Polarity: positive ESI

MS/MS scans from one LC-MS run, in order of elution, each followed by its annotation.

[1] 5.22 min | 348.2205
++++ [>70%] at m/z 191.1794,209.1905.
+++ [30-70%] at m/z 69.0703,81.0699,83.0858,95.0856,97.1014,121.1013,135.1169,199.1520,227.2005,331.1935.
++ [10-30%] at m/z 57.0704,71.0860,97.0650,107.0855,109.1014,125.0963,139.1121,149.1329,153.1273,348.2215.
Composition C17H34NO4S+; not identified further. Estimated probability 0.99.
Peak assignments: 348.2215 precursor | 331.1935 C17H31O4S+ (NH3 lost) | 227.2005 C14H27O2+ | 209.1905 C14H25O+ | 199.1520 C12H23S+ | 191.1794 C14H23+ | 153.1273 C10H17O+ | 149.1329 C11H17+ | 139.1121 C9H15O+ | 135.1169 C10H15+ | 125.0963 C8H13O+ | 121.1013 C9H13+ | 109.1014 C8H13+ | 107.0855 C8H11+ | 97.1014 C7H13+ | 97.0650 C6H9O+ | 95.0856 C7H11+ | 83.0858 C6H11+ | 81.0699 C6H9+ | 71.0860 C5H11+ | 69.0703 C5H9+ | 57.0704 C4H9+

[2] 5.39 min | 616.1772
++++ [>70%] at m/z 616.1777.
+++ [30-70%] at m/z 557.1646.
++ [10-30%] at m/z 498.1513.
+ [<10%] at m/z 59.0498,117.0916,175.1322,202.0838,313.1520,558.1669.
Unknown.

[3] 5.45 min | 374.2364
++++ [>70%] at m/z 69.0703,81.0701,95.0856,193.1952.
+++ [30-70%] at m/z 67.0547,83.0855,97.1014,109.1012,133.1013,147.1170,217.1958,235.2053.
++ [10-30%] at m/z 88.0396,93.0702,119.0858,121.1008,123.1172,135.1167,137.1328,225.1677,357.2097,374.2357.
Likely formula C19H35NO4S ([M+H]+, ion C19H36NO4S+). Estimated probability 0.82.
Chance of each structure for C19H35NO4S [M+H]+: CCCCCCC=CCCCCCC(CC(=O)O)SCC(N)C(=O)O (in silico) 10% | none of these 90%
Peak assignments: 374.2357 precursor | 357.2097 C19H33O4S+ (NH3 lost) | 235.2053 C16H27O+ | 225.1677 C14H25S+ | 217.1958 C16H25+ | 193.1952 C14H25+ | 147.1170 C11H15+ | 137.1328 C10H17+ | 135.1167 C10H15+ | 133.1013 C10H13+ | 123.1172 C9H15+ | 121.1008 C9H13+ | 119.0858 C9H11+ | 109.1012 C8H13+ | 97.1014 C7H13+ | 95.0856 C7H11+ | 93.0702 C7H9+ | 88.0396 C3H6NO2+ | 83.0855 C6H11+ | 81.0701 C6H9+ | 69.0703 C5H9+ | 67.0547 C5H7+

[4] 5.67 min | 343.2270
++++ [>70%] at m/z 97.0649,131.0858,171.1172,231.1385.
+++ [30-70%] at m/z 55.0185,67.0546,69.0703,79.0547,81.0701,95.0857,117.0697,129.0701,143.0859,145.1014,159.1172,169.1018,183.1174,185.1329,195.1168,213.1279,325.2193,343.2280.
Composition C22H31O3+; not identified further. Estimated probability 1.00.
Peak assignments: 343.2280 precursor | 231.1385 C15H19O2+ | 213.1279 C15H17O+ | 195.1168 C15H15+ | 185.1329 C14H17+ | 183.1174 C14H15+ | 171.1172 C13H15+ | 169.1018 C13H13+ | 159.1172 C12H15+ | 145.1014 C11H13+ | 143.0859 C11H11+ | 131.0858 C10H11+ | 129.0701 C10H9+ | 117.0697 C9H9+ | 97.0649 C6H9O+ | 95.0857 C7H11+ | 81.0701 C6H9+ | 79.0547 C6H7+ | 69.0703 C5H9+ | 67.0546 C5H7+ | 55.0185 C3H3O+

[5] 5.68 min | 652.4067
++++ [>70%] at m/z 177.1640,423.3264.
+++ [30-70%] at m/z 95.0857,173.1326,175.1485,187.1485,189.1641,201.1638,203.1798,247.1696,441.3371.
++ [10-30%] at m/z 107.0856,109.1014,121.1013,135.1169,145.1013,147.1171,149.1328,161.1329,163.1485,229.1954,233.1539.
Likely formula C35H54O10 ([M+NH4]+, ion C35H58NO10+). Estimated probability 0.99.
Peak assignments: 441.3371 C29H45O3+ | 423.3264 C29H43O2+ | 247.1696 C16H23O2+ | 233.1539 C15H21O2+ | 229.1954 C17H25+ | 203.1798 C15H23+ | 201.1638 C15H21+ | 189.1641 C14H21+ | 187.1485 C14H19+ | 177.1640 C13H21+ | 175.1485 C13H19+ | 173.1326 C13H17+ | 163.1485 C12H19+ | 161.1329 C12H17+ | 149.1328 C11H17+ | 147.1171 C11H15+ | 145.1013 C11H13+ | 135.1169 C10H15+ | 121.1013 C9H13+ | 109.1014 C8H13+ | 107.0856 C8H11+ | 95.0857 C7H11+
